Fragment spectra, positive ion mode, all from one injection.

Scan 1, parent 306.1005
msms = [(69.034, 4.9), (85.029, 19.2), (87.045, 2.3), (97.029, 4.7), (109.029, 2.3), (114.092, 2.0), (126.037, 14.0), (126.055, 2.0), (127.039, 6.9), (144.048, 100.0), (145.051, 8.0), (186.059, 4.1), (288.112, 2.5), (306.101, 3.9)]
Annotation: C12H20NO6S+; most likely C12H19NO6S as [M+H]+. No structure assigned. (p = 0.96). Retention 6.0 min.
Chance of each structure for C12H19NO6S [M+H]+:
Cc1ncsc1CCOC1OC(CO)C(O)C(O)C1O (in silico) (0.21)
Cc1csc(CCOC2OC(CO)C(O)C(O)C2O)n1 (0.03)
none of these (0.76)
Annotated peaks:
69.034 C4H5O+
85.029 C4H5O2+
97.029 C5H5O2+
126.037 C6H8NS+
144.048 C6H10NOS+
186.059 C8H12NO2S+
306.101 C12H20NO6S+ (precursor)

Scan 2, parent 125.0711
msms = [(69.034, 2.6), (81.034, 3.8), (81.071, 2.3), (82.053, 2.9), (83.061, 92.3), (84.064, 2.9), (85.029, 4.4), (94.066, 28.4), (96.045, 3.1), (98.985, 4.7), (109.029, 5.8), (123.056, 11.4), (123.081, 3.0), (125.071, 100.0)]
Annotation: C6H9N2O+; most likely C6H8N2O as [M+H]+. No structure assigned. (p = 0.90). Retention 5.7 min.
Annotated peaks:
81.034 C5H5O+ loss of CH4N2
83.061 C4H7N2+ loss of C2H2O
125.071 C6H9N2O+ (precursor)

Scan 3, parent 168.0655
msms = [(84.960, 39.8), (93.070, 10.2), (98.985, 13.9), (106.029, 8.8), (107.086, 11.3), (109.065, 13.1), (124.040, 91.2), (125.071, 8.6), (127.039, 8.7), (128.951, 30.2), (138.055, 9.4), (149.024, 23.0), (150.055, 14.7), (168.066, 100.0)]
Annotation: The ion is C8H10NO3+. (p = 1.00). Retention 5.6 min.
Annotated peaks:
93.070 C7H9+ loss of CHNO3
106.029 C6H4NO+ loss of C2H6O2
109.065 C7H9O+ loss of CHNO2
124.040 C6H6NO2+ loss of C2H4O
127.039 C6H7O3+ loss of C2H3N
138.055 C7H8NO2+ loss of CH2O
150.055 C8H8NO2+ loss of H2O
168.066 C8H10NO3+ (precursor)

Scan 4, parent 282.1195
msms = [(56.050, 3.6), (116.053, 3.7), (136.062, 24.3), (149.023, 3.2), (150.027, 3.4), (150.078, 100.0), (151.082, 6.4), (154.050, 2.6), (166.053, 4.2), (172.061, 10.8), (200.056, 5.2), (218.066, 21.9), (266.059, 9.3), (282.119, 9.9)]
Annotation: The ion is C11H16N5O4+. (p = 1.00). Retention 6.0 min.
Annotated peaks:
136.062 C5H6N5+
150.078 C6H8N5+
172.061 C7H10NO4+
282.119 C11H16N5O4+ (precursor)

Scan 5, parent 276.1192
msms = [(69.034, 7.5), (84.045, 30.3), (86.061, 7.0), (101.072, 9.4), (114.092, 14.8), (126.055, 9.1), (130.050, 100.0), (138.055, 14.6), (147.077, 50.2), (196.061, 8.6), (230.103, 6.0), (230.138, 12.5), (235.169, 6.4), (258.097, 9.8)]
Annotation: The ion is C10H18N3O6+. (p = 1.00). Retention 6.0 min.
Annotated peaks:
69.034 C4H5O+
84.045 C4H6NO+
86.061 C4H8NO+
101.072 C4H9N2O+
114.092 C6H12NO+
126.055 C6H8NO2+
130.050 C5H8NO3+
138.055 C7H8NO2+
147.077 C5H11N2O3+
196.061 C9H10NO4+ loss of CH8N2O2

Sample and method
Source: Streptomyces nojiriensis
Instrument: Q Exactive HF
Strain: JCM 3382
Genotype: wild type
Material: culture extract
Genome: CP071139
Title: LC-MS/MS analaysis of Streptomyces nojiriensis JCM 3382 for secondary metabolite screening
Tags: Streptomyces nojiriensis JCM 3382, antibiotics, nojirimycin, biosynthetic gene cluster, secondary metabolism, comparative genomics
